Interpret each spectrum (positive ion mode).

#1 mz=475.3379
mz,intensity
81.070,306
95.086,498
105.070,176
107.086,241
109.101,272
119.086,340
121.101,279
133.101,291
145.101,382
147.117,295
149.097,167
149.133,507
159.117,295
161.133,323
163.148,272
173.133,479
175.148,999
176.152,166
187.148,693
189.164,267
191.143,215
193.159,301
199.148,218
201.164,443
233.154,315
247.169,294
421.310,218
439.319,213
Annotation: Ion C29H47O5+, likely [M+H]+ of C29H46O5; structure open. Class: Prenol lipids. RT 281 s.
Assigned peaks: 439.319: C29H43O3+ (2 H2O lost); 421.310: C29H41O2+ (3 H2O lost); 247.169: C16H23O2+; 233.154: C15H21O2+; 201.164: C15H21+; 199.148: C15H19+; 193.159: C13H21O+; 191.143: C13H19O+; 189.164: C14H21+; 187.148: C14H19+; 175.148: C13H19+; 173.133: C13H17+; 163.148: C12H19+; 161.133: C12H17+; 159.117: C12H15+; 149.133: C11H17+; 149.097: C10H13O+; 147.117: C11H15+; 145.101: C11H13+; 133.101: C10H13+; 121.101: C9H13+; 119.086: C9H11+; 109.101: C8H13+; 107.086: C8H11+; 105.070: C8H9+; 95.086: C7H11+; 81.070: C6H9+

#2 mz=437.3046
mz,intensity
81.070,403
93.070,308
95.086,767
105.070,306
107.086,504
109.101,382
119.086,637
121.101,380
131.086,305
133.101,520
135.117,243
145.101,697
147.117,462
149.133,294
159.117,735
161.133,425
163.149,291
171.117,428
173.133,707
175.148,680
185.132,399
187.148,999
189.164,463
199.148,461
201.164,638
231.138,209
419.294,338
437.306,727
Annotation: Composition C29H41O3+; not identified further. RT 282 s.
Assigned peaks: 437.306: C29H41O3+ (precursor); 419.294: C29H39O2+ (H2O lost); 231.138: C15H19O2+; 201.164: C15H21+; 199.148: C15H19+; 189.164: C14H21+; 187.148: C14H19+; 185.132: C14H17+; 175.148: C13H19+; 173.133: C13H17+; 171.117: C13H15+; 163.149: C12H19+; 161.133: C12H17+; 159.117: C12H15+; 149.133: C11H17+; 147.117: C11H15+; 145.101: C11H13+; 135.117: C10H15+; 133.101: C10H13+; 131.086: C10H11+; 121.101: C9H13+; 119.086: C9H11+; 109.101: C8H13+; 107.086: C8H11+; 105.070: C8H9+; 95.086: C7H11+; 93.070: C7H9+; 81.070: C6H9+

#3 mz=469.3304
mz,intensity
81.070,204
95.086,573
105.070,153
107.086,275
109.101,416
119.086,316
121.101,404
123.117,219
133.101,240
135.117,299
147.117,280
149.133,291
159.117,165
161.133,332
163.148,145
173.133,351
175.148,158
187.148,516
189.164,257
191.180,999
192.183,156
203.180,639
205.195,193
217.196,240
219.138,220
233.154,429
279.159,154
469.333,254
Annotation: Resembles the [M+H-H2O]+ spectrum of 3-O-acetyl-11-hydroxy-beta-boswellic acid (CC(=O)OC1CCC2(C)C(CCC3(C)C2C(O)C=C2C4C(C)C(C)CCC4(C)CCC23C)C1(C)C(=O)O, m/z 497.3625); the precursor differs by -C2H4. 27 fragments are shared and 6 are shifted. That gives C30H45O4+. The link is tentative. RT 284 s.
Assigned peaks: 469.333: C30H45O4+ (precursor); 233.154: C15H21O2+; 219.138: C14H19O2+; 217.196: C16H25+; 205.195: C15H25+; 203.180: C15H23+; 191.180: C14H23+; 189.164: C14H21+; 187.148: C14H19+; 175.148: C13H19+; 173.133: C13H17+; 163.148: C12H19+; 161.133: C12H17+; 159.117: C12H15+; 149.133: C11H17+; 147.117: C11H15+; 135.117: C10H15+; 133.101: C10H13+; 123.117: C9H15+; 121.101: C9H13+; 119.086: C9H11+; 109.101: C8H13+; 107.086: C8H11+; 105.070: C8H9+; 95.086: C7H11+; 81.070: C6H9+

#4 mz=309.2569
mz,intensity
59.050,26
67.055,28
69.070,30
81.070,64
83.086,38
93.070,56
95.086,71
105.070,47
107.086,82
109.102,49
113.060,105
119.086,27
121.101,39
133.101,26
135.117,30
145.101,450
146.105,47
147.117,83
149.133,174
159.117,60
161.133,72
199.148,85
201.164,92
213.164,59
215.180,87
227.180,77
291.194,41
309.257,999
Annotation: Composition C23H33+; not identified further. May be an in-source fragment. RT 286 s.
Assigned peaks: 309.257: C23H33+ (precursor); 227.180: C17H23+ (C6H10 lost); 215.180: C16H23+ (C7H10 lost); 213.164: C16H21+ (C7H12 lost); 201.164: C15H21+ (C8H12 lost); 199.148: C15H19+ (C8H14 lost); 161.133: C12H17+ (C11H16 lost); 159.117: C12H15+ (C11H18 lost); 149.133: C11H17+ (C12H16 lost); 147.117: C11H15+ (C12H18 lost); 145.101: C11H13+ (C12H20 lost); 135.117: C10H15+ (C13H18 lost); 133.101: C10H13+ (C13H20 lost); 121.101: C9H13+ (C14H20 lost); 119.086: C9H11+ (C14H22 lost); 109.102: C8H13+; 107.086: C8H11+; 105.070: C8H9+; 95.086: C7H11+; 93.070: C7H9+; 83.086: C6H11+; 81.070: C6H9+; 69.070: C5H9+; 67.055: C5H7+

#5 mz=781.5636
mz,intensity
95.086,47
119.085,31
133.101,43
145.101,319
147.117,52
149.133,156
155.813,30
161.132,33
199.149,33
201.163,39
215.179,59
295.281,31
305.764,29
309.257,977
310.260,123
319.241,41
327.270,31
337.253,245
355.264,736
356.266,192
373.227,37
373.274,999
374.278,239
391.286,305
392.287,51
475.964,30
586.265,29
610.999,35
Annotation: Composition C48H77O8+; not identified further. Class: Steroids and steroid derivatives. RT 286 s.
Assigned peaks: 391.286: C24H39O4+; 373.274: C24H37O3+; 355.264: C24H35O2+; 337.253: C24H33O+; 319.241: C24H31+; 309.257: C23H33+; 215.179: C16H23+; 149.133: C11H17+; 147.117: C11H15+; 145.101: C11H13+; 133.101: C10H13+; 95.086: C7H11+

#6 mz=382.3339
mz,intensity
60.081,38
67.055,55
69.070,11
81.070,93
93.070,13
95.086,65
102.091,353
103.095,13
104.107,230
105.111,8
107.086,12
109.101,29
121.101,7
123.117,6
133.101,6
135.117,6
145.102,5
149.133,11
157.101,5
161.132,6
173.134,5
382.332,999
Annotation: Composition C23H44NO3+; not identified further. Class: Fatty Acyls. RT 287 s.
Assigned peaks: 382.332: C23H44NO3+ (precursor); 109.101: C8H13+; 104.107: C5H14NO+; 102.091: C5H12NO+; 95.086: C7H11+; 81.070: C6H9+; 67.055: C5H7+; 60.081: C3H10N+

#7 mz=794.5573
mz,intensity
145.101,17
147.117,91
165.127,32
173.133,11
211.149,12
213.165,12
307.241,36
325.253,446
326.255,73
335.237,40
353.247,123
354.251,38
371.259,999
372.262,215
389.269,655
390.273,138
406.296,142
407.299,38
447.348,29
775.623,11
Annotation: Composition C48H76NO8+; not identified further. This ion alone may not settle the call. RT 290 s.
Assigned peaks: 406.296: C24H40NO4+; 389.269: C24H37O4+; 371.259: C24H35O3+; 353.247: C24H33O2+; 335.237: C24H31O+; 325.253: C23H33O+; 147.117: C11H15+

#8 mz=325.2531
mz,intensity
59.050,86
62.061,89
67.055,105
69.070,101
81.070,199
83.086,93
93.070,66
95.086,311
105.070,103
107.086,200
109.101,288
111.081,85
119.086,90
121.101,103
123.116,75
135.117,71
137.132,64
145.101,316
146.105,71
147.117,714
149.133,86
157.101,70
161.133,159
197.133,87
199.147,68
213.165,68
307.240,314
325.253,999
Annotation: Composition C23H33O+; not identified further. RT 290 s.
Assigned peaks: 325.253: C23H33O+ (precursor); 213.165: C16H21+ (C7H12O lost); 199.147: C15H19+ (C8H14O lost); 197.133: C15H17+ (C8H16O lost); 161.133: C12H17+ (C11H16O lost); 157.101: C12H13+ (C11H20O lost); 149.133: C11H17+ (C12H16O lost); 147.117: C11H15+ (C12H18O lost); 145.101: C11H13+ (C12H20O lost); 137.132: C10H17+ (C13H16O lost); 135.117: C10H15+ (C13H18O lost); 123.116: C9H15+; 121.101: C9H13+; 119.086: C9H11+; 111.081: C7H11O+; 109.101: C8H13+; 107.086: C8H11+; 105.070: C8H9+; 95.086: C7H11+; 93.070: C7H9+; 83.086: C6H11+; 81.070: C6H9+; 69.070: C5H9+; 67.055: C5H7+; 59.050: C3H7O+

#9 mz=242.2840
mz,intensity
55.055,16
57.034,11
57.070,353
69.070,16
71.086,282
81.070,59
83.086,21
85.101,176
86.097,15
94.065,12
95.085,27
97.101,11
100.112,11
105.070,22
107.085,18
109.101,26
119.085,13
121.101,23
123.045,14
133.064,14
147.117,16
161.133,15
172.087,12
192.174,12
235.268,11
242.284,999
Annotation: Composition C16H36N+; not identified further. Class: Organonitrogen compounds. RT 292 s.
Assigned peaks: 242.284: C16H36N+ (precursor); 86.097: C5H12N+ (C11H24 lost); 85.101: C6H13+ (C10H23N lost); 83.086: C6H11+ (C10H25N lost); 71.086: C5H11+ (C11H25N lost); 69.070: C5H9+ (C11H27N lost); 57.070: C4H9+ (C12H27N lost); 55.055: C4H7+ (C12H29N lost)

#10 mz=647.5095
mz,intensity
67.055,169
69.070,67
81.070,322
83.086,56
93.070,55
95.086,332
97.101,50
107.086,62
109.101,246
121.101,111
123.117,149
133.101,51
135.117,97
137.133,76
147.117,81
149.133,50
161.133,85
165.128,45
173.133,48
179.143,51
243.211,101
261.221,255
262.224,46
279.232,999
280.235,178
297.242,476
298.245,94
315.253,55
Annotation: Composition C36H71O9+; not identified further. This ion alone may not settle the call. RT 295 s.
Assigned peaks: 315.253: C18H35O4+; 297.242: C18H33O3+; 279.232: C18H31O2+; 261.221: C18H29O+; 243.211: C18H27+; 179.143: C12H19O+; 173.133: C13H17+; 165.128: C11H17O+; 161.133: C12H17+; 149.133: C11H17+; 147.117: C11H15+; 137.133: C10H17+; 135.117: C10H15+; 133.101: C10H13+; 123.117: C9H15+; 121.101: C9H13+; 109.101: C8H13+; 107.086: C8H11+; 97.101: C7H13+; 95.086: C7H11+; 93.070: C7H9+; 83.086: C6H11+; 81.070: C6H9+; 69.070: C5H9+; 67.055: C5H7+

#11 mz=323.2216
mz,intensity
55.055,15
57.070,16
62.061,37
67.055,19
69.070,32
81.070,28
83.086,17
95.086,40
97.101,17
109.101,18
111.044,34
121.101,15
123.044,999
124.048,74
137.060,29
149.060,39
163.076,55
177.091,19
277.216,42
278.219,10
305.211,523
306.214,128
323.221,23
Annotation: Ion C19H31O4+, likely [M+H]+ of C19H30O4; structure open. RT 295 s.
Candidates for C19H30O4 [M+H]+, with the chance of each: O=C(O)CCCCCCCCCCCCc1cc(O)cc(O)c1 (in silico) 17%; not listed 83%
Assigned peaks: 323.221: C19H31O4+ (precursor); 305.211: C19H29O3+ (H2O lost); 277.216: C18H29O2+ (CH2O2 lost); 163.076: C10H11O2+ (C9H20O2 lost); 123.044: C7H7O2+; 95.086: C7H11+

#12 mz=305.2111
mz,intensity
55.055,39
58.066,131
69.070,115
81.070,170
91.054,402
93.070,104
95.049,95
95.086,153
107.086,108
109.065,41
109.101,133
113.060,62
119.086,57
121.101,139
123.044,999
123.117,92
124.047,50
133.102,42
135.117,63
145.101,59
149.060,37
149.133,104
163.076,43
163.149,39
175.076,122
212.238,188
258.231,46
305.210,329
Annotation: Composition C19H29O3+; not identified further. Class: Phenols. RT 296 s.
Assigned peaks: 305.210: C19H29O3+ (precursor); 175.076: C11H11O2+ (C8H18O lost); 163.076: C10H11O2+ (C9H18O lost); 149.133: C11H17+ (C8H12O3 lost); 145.101: C11H13+ (C8H16O3 lost); 135.117: C10H15+ (C9H14O3 lost); 133.102: C10H13+ (C9H16O3 lost); 123.117: C9H15+ (C10H14O3 lost); 123.044: C7H7O2+ (C12H22O lost); 121.101: C9H13+ (C10H16O3 lost); 119.086: C9H11+ (C10H18O3 lost); 113.060: C6H9O2+ (C13H20O lost); 109.101: C8H13+ (C11H16O3 lost); 109.065: C7H9O+ (C12H20O2 lost); 107.086: C8H11+ (C11H18O3 lost); 95.086: C7H11+; 95.049: C6H7O+; 93.070: C7H9+; 91.054: C7H7+; 81.070: C6H9+; 69.070: C5H9+

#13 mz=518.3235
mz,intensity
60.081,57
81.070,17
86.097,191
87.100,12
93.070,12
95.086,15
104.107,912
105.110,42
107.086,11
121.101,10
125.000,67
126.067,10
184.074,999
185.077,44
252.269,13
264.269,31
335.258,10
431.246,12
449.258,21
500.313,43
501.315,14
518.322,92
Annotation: [M+H]+ of LPC 18:3, C26H48NO7P (rule-based lipid annotation). RT 296 s.
Assigned peaks: 518.322: C26H49NO7P+ (precursor); 500.313: C26H47NO6P+ (H2O lost); 184.074: C5H15NO4P+; 125.000: C2H6O4P+; 104.107: C5H14NO+; 86.097: C5H12N+; 60.081: C3H10N+

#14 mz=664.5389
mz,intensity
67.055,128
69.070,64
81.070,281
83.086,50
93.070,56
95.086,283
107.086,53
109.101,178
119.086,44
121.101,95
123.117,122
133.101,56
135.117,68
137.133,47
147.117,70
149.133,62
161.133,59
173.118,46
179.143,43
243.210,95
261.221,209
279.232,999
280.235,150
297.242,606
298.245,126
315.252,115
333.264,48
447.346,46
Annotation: Ion C36H74NO9+, likely [M+NH4]+ of C36H70O9; structure open. Class: Fatty Acyls. RT 296 s.
Assigned peaks: 333.264: C18H37O5+; 315.252: C18H35O4+; 297.242: C18H33O3+; 279.232: C18H31O2+; 261.221: C18H29O+; 243.210: C18H27+; 179.143: C12H19O+; 173.118: C9H17O3+; 161.133: C12H17+; 149.133: C11H17+; 147.117: C11H15+; 137.133: C10H17+; 135.117: C10H15+; 133.101: C10H13+; 123.117: C9H15+; 121.101: C9H13+; 119.086: C9H11+; 109.101: C8H13+; 107.086: C8H11+; 95.086: C7H11+; 93.070: C7H9+; 83.086: C6H11+; 81.070: C6H9+; 69.070: C5H9+; 67.055: C5H7+

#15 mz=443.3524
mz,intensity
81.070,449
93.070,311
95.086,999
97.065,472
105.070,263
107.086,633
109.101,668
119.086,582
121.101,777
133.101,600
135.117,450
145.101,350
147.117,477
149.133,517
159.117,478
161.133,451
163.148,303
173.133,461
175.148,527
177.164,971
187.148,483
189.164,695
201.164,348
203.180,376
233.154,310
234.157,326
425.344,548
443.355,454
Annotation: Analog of Soyaspongenol C (CC1(C)C=CC2(C)CCC3(C)C(=CCC4C5(C)CCC(O)C(C)(CO)C5CCC43C)C2C1); mass difference +1.9793, +O -CH2. (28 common, 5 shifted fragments) Ion C29H47O3+, neutral C29H46O3. The scaffold is a hypothesis. RT 298 s.
Assigned peaks: 443.355: C29H47O3+ (precursor); 425.344: C29H45O2+ (H2O lost); 203.180: C15H23+; 201.164: C15H21+; 189.164: C14H21+; 187.148: C14H19+; 177.164: C13H21+; 175.148: C13H19+; 173.133: C13H17+; 163.148: C12H19+; 161.133: C12H17+; 159.117: C12H15+; 149.133: C11H17+; 147.117: C11H15+; 145.101: C11H13+; 135.117: C10H15+; 133.101: C10H13+; 121.101: C9H13+; 119.086: C9H11+; 109.101: C8H13+; 107.086: C8H11+; 105.070: C8H9+; 97.065: C6H9O+; 95.086: C7H11+; 93.070: C7H9+; 81.070: C6H9+

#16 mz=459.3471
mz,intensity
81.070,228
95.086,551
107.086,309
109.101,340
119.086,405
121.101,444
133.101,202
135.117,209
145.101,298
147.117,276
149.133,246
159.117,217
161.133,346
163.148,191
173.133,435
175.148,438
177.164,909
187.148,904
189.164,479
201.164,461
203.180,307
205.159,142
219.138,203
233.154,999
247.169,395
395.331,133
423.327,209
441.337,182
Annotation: Ion C29H47O4+, likely [M+H]+ of C29H46O4; structure open. Class: Prenol lipids. RT 298 s.
Assigned peaks: 441.337: C29H45O3+ (H2O lost); 423.327: C29H43O2+ (2 H2O lost); 395.331: C28H43O+ (CH2O2 + H2O lost); 247.169: C16H23O2+; 233.154: C15H21O2+; 219.138: C14H19O2+; 205.159: C14H21O+; 203.180: C15H23+; 201.164: C15H21+; 189.164: C14H21+; 187.148: C14H19+; 177.164: C13H21+; 175.148: C13H19+; 173.133: C13H17+; 163.148: C12H19+; 161.133: C12H17+; 159.117: C12H15+; 149.133: C11H17+; 147.117: C11H15+; 145.101: C11H13+; 135.117: C10H15+; 133.101: C10H13+; 121.101: C9H13+; 119.086: C9H11+; 109.101: C8H13+; 107.086: C8H11+; 95.086: C7H11+; 81.070: C6H9+

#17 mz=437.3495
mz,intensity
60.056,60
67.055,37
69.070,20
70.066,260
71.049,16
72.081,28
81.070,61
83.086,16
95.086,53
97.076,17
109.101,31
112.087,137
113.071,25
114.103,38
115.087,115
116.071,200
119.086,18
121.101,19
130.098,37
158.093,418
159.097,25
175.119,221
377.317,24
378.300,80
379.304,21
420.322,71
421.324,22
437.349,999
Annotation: Ion C24H45N4O3+, likely [M+H]+ of C24H44N4O3; structure open. Class: Carboxylic acids and derivatives. RT 299 s.
Assigned peaks: 437.349: C24H45N4O3+ (precursor); 420.322: C24H42N3O3+ (NH3 lost); 378.300: C23H40NO3+ (CH5N3 lost); 377.317: C23H41N2O2+ (CH4N2O lost); 175.119: C6H15N4O2+; 158.093: C6H12N3O2+; 130.098: C5H12N3O+; 121.101: C9H13+; 119.086: C9H11+; 116.071: C5H10NO2+; 115.087: C5H11N2O+; 114.103: C5H12N3+; 113.071: C5H9N2O+; 112.087: C5H10N3+; 109.101: C8H13+; 95.086: C7H11+; 81.070: C6H9+; 72.081: C4H10N+; 70.066: C4H8N+; 69.070: C5H9+; 67.055: C5H7+

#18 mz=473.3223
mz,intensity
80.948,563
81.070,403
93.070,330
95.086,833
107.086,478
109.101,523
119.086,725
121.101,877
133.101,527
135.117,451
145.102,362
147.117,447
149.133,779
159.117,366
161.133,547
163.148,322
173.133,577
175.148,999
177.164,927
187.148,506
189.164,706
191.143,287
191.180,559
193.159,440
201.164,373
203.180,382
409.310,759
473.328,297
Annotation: Ion C29H45O5+, likely [M+H]+ of C29H44O5; structure open. Class: Prenol lipids. RT 299 s.
Assigned peaks: 473.328: C29H45O5+ (precursor); 409.310: C28H41O2+ (CH2O2 + H2O lost); 203.180: C15H23+; 201.164: C15H21+; 193.159: C13H21O+; 191.180: C14H23+; 191.143: C13H19O+; 189.164: C14H21+; 187.148: C14H19+; 177.164: C13H21+; 175.148: C13H19+; 173.133: C13H17+; 163.148: C12H19+; 161.133: C12H17+; 159.117: C12H15+; 149.133: C11H17+; 147.117: C11H15+; 145.102: C11H13+; 135.117: C10H15+; 133.101: C10H13+; 121.101: C9H13+; 119.086: C9H11+; 109.101: C8H13+; 107.086: C8H11+; 95.086: C7H11+; 93.070: C7H9+; 81.070: C6H9+

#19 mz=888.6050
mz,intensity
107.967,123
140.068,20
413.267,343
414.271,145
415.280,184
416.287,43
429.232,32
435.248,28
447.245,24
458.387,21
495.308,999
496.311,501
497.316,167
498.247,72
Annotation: Unknown. RT 299 s.

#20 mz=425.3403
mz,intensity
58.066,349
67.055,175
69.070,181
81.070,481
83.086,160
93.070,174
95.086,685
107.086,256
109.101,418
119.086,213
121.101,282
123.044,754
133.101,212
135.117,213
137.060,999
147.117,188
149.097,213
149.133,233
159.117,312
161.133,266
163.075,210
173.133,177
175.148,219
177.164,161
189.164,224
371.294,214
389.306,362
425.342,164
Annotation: Composition C29H45O2+; not identified further. RT 299 s.
Assigned peaks: 425.342: C29H45O2+ (precursor); 371.294: C25H39O2+ (C4H6 lost); 189.164: C14H21+; 177.164: C13H21+; 175.148: C13H19+; 173.133: C13H17+; 163.075: C10H11O2+; 161.133: C12H17+; 159.117: C12H15+; 149.133: C11H17+; 149.097: C10H13O+; 147.117: C11H15+; 137.060: C8H9O2+; 135.117: C10H15+; 133.101: C10H13+; 123.044: C7H7O2+; 121.101: C9H13+; 119.086: C9H11+; 109.101: C8H13+; 107.086: C8H11+; 95.086: C7H11+; 93.070: C7H9+; 83.086: C6H11+; 81.070: C6H9+; 69.070: C5H9+; 67.055: C5H7+

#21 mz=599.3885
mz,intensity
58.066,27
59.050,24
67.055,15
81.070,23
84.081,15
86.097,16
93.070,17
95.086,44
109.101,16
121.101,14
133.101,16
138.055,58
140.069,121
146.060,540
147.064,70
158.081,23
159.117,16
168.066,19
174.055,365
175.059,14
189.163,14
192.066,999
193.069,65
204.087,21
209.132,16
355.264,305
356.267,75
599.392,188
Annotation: Unassigned. RT 301 s.

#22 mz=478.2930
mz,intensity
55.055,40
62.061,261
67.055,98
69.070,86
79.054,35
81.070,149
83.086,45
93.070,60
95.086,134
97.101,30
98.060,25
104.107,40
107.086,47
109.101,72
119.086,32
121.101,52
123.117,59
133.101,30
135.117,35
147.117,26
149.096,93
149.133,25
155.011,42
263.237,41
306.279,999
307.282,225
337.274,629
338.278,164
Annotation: Fragments are those of a lysophosphatidylethanolamine. Mass fits LPE 18:2, C23H44NO7P, as [M+H]+. RT 302 s.
Assigned peaks: 337.274: C21H37O3+ (C2H8NO4P lost); 306.279: C20H36NO+ (C3H9O6P lost); 263.237: C18H31O+; 155.011: C3H8O5P+; 149.096: C10H13O+; 123.117: C9H15+; 121.101: C9H13+; 109.101: C8H13+; 107.086: C8H11+; 95.086: C7H11+; 93.070: C7H9+; 83.086: C6H11+; 81.070: C6H9+; 69.070: C5H9+; 67.055: C5H7+; 62.061: C2H8NO+; 55.055: C4H7+

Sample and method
Species: Mus musculus
Acquired on: Q Exactive
Strain: C57BL/6N
Method: C18 UHPLC, Q Exactive, positive mode
Material: feces
Dataset: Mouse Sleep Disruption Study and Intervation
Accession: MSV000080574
